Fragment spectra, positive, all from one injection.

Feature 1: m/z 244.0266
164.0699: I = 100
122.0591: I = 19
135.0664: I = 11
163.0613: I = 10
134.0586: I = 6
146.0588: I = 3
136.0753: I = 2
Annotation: Ion C9H10NO5S+, likely [M+H]+ of C9H9NO5S; structure open. Likely class: Organic sulfuric acids and derivatives. Estimated probability 0.98. RT 25 s.
Annotated peaks: 122.0591 = C7H8NO+; 134.0586 = C8H8NO+; 164.0699 = C9H10NO2+
Chance of each structure for C9H9NO5S [M+H]+: O=C1CCc2cc(OS(=O)(=O)O)ccc2N1 (in silico): 0.20; not listed: 0.80

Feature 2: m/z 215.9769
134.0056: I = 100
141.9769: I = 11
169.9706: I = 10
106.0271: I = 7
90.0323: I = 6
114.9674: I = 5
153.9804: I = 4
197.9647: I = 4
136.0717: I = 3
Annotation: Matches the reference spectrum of 2-Benzothiazolesulfonic acid. Formula C7H5NO3S2, ion [M+H]+, structure O=S(=O)(O)c1nc2ccccc2s1. (Organoheterocyclic compounds / Benzothiazoles). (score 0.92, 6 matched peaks). RT 26 s.
Annotated peaks: 90.0323 = C6H4N+; 106.0271 = C6H4NO+; 134.0056 = C7H4NS+; 169.9706 = C6H4NOS2+; 197.9647 = C7H4NO2S2+

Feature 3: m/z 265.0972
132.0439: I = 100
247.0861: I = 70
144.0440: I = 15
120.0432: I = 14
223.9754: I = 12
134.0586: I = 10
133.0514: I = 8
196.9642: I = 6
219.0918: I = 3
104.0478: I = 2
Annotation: Ion C16H13N2O2+, likely [M+H]+ of C16H12N2O2; structure open. Estimated probability 0.94. RT 26 s.
Annotated peaks: 120.0432 = C7H6NO+; 132.0439 = C8H6NO+; 134.0586 = C8H8NO+; 144.0440 = C9H6NO+; 247.0861 = C16H11N2O+
Chance of each structure for C16H12N2O2 [M+H]+: 2-(3-oxo-1,2-dihydroindol-2-yl)-1,2-dihydroindol-3-one, O=C1c2ccccc2NC1C1Nc2ccccc2C1=O: 0.11; 1-(3-oxo-1,2-dihydroindol-2-yl)-2H-indol-3-one, O=C1CN(C2Nc3ccccc3C2=O)c2ccccc21: 0.03; not listed: 0.86

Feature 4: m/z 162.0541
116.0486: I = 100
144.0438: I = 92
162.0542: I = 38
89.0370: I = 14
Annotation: Ion C9H8NO2+, likely [M+H]+ of C9H7NO2; structure open. Estimated probability 0.99. RT 27 s.
Annotated peaks: 89.0370 = C7H5+; 116.0486 = C8H6N+; 144.0438 = C9H6NO+; 162.0542 = C9H8NO2+ (precursor)
Chance of each structure for C9H7NO2 [M+H]+: 2,8-Quinolinediol, O=c1ccc2cccc(O)c2[nH]1: 0.37; 1,5-isoquinolinediol, O=c1[nH]ccc2c(O)cccc12: 0.12; 3-hydroxy-1H-quinolin-2-one, O=c1[nH]c2ccccc2cc1O: 0.04; not listed: 0.47

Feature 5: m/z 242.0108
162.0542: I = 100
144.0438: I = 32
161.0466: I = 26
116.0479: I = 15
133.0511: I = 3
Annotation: Ion C9H8NO5S+, likely [M+H]+ of C9H7NO5S; structure open. Estimated probability 0.98. RT 27 s.
Annotated peaks: 116.0479 = C8H6N+; 144.0438 = C9H6NO+; 162.0542 = C9H8NO2+
Chance of each structure for C9H7NO5S [M+H]+: (2-oxo-1H-quinolin-8-yl) hydrogen sulfate, O=c1ccc2cccc(OS(=O)(=O)O)c2[nH]1: 0.24; (8-hydroxyquinolin-5-yl) hydrogen sulfate, O=S(=O)(O)Oc1ccc(O)c2ncccc12: 0.10; 2,8-Quinolinediol 2-sulfate, O=S(=O)(O)Oc1ccc2cccc(O)c2n1: 0.03; not listed: 0.63

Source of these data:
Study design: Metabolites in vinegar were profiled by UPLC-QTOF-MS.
Preparation in this study: UPLC-QTOF-MS of vinegar, positive mode.
Method: positive mode UPLC-QTOF
Run type: pooled QC
Data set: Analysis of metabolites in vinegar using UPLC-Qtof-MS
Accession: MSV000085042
